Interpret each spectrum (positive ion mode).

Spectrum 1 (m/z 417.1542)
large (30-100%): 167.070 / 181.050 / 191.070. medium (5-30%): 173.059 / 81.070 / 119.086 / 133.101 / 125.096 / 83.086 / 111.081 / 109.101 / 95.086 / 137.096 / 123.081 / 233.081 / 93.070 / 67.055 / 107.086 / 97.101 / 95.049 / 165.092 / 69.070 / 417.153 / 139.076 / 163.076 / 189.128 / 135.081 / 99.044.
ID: The ion is C22H25O8+. Elutes at 239 s.

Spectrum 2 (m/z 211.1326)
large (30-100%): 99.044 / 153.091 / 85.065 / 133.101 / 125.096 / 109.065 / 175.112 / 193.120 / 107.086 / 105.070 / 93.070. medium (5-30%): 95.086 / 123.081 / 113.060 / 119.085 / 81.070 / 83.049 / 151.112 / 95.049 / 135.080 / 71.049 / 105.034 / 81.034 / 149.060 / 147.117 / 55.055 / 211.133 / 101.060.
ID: The ion is C12H19O3+. Elutes at 255 s.

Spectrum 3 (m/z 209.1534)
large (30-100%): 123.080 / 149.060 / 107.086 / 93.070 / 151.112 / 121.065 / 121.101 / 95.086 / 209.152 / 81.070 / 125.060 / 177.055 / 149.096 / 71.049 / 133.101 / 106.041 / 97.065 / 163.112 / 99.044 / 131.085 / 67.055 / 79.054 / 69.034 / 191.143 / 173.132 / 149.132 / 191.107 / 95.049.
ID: The ion is C13H21O2+. Elutes at 257 s.

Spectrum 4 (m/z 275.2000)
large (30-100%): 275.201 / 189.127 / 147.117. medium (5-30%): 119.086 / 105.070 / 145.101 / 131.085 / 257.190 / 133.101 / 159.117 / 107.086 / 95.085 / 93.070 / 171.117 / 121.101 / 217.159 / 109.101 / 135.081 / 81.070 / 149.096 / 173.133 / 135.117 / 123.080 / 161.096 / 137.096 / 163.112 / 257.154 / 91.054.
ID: The ion is C18H27O2+. Elutes at 272 s.

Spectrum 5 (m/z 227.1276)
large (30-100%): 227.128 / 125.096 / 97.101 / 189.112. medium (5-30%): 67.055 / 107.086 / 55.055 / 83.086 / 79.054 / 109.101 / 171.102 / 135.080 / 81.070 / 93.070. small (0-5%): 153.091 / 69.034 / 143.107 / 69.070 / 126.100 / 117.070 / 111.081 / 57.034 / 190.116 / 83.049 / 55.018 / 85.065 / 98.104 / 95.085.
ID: The ion is C12H19O4+. Elutes at 278 s.

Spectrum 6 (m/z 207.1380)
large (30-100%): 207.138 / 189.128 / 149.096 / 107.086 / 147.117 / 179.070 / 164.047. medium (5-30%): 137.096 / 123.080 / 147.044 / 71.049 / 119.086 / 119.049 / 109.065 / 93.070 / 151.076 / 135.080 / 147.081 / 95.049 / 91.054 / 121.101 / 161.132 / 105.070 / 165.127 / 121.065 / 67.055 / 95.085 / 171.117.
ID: C13H19O2+; most likely C13H18O2 as [M+H]+. No structure assigned. Elutes at 279 s.
Chance of each structure for C13H18O2 [M+H]+: 4-Oxo-b-ionone, CC(=O)C=CC1=C(C)C(=O)CCC1(C)C 7% | CC1=CCC2(O1)C(C)=CC(=O)CC2(C)C 6% | 3,5,5-trimethyl-4-[(E)-3-oxobut-1-enyl]cyclohex-3-en-1-one, CC(=O)C=CC1=C(C)CC(=O)CC1(C)C 5% | something else 82%

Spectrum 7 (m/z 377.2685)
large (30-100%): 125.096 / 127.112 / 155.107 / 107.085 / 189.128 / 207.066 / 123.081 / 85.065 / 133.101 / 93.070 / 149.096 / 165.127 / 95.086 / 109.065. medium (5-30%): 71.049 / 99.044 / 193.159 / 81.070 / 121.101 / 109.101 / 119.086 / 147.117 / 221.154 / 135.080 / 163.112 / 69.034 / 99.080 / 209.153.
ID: The ion is C23H37O4+. Another ion of the same compound would help confirm this. Elutes at 285 s.

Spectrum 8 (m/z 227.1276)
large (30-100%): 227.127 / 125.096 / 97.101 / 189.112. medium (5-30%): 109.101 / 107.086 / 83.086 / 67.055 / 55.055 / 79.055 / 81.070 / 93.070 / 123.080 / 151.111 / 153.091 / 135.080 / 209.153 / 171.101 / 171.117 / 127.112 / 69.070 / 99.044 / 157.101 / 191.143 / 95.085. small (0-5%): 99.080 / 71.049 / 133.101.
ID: The ion is C12H19O4+. Elutes at 309 s.

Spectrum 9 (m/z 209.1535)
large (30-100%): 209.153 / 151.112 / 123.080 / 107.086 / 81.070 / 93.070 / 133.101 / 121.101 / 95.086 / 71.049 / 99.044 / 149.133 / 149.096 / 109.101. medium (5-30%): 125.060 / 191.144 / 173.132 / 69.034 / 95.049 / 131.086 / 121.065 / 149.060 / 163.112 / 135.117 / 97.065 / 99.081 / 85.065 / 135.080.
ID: The ion is C13H21O2+. Elutes at 312 s.

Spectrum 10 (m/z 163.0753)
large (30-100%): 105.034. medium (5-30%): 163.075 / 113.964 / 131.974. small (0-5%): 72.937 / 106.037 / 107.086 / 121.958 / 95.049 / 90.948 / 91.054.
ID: The ion is C10H11O2+. Elutes at 323 s.
Chance of each structure: Benzoylacetone, CC(=O)CC(=O)c1ccccc1 as [M+H]+ 30% | Allyl benzoate, C=CCOC(=O)c1ccccc1 as [M+H]+ 6% | 2-hydroxypropyl benzoate, CC(O)COC(=O)c1ccccc1 as [M+H-H2O]+ 5% | 3-hydroxypropyl benzoate, O=C(OCCCO)c1ccccc1 as [M+H-H2O]+ 3% | something else 56%

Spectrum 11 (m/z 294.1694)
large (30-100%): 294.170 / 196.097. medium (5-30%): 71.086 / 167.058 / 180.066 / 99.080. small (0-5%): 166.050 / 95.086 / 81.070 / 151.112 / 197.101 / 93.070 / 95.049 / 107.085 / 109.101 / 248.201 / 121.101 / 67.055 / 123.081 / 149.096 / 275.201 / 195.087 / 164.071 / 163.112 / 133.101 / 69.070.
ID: Best ion formula, uncertain: C16H24NO4+. Elutes at 328 s.

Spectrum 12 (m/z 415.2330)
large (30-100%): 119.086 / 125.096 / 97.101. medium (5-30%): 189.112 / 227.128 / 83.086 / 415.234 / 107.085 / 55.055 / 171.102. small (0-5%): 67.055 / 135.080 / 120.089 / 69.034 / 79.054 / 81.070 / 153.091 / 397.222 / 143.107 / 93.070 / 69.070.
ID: The ion is C21H35O8+. Elutes at 335 s.

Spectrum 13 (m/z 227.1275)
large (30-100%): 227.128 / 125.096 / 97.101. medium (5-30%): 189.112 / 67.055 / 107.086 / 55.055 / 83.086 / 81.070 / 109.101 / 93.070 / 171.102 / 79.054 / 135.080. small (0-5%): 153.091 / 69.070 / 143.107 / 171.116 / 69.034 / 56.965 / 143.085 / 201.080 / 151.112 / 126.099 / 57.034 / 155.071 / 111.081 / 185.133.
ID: The ion is C12H19O4+. May be an in-source fragment. Elutes at 356 s.

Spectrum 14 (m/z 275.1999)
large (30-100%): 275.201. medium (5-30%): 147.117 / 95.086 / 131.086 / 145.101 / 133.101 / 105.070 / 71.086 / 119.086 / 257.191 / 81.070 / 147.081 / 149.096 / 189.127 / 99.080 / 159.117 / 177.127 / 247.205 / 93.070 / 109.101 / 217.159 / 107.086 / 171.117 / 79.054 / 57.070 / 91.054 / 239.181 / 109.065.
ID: The ion is C18H27O2+. Class: Fatty Acyls. Elutes at 363 s.

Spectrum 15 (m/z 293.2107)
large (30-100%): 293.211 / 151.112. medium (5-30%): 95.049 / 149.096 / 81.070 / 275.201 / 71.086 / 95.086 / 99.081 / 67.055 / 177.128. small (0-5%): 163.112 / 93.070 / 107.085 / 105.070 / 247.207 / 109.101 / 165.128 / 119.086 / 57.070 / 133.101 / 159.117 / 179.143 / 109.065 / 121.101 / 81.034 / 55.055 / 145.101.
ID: The ion is C18H29O3+. Elutes at 364 s.

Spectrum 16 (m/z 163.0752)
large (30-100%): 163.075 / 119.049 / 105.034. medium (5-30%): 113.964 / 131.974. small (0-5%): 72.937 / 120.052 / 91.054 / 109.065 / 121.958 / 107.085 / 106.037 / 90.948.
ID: The ion is C10H11O2+. Elutes at 369 s.

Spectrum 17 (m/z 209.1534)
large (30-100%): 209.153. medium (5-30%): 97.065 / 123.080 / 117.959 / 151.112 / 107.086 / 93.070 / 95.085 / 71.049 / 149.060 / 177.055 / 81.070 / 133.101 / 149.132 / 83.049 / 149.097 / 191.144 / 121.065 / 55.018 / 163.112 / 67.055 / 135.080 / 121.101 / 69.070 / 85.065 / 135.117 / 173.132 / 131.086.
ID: The ion is C13H21O2+. Elutes at 376 s.

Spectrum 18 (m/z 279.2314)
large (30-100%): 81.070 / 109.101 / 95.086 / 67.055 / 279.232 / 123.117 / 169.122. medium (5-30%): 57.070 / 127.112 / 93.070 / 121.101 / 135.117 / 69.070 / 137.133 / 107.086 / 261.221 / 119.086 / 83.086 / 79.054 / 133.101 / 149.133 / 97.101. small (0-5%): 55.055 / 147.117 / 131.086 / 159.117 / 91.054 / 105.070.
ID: The ion is C18H31O2+. Elutes at 410 s.

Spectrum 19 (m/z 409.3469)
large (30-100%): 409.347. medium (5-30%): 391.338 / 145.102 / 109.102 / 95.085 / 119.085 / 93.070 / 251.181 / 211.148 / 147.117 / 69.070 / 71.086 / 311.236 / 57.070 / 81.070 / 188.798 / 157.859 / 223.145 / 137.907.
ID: The ion is C29H45O+. Class: Steroids and steroid derivatives. Elutes at 528 s.

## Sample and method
Mass spectrometer: Q Exactive
Run type: blank
Method: C18 RP-UHPLC Q Exactive positive
Project: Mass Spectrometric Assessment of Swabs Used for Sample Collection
Tags: Swab, metabolomics, GNPS, feces
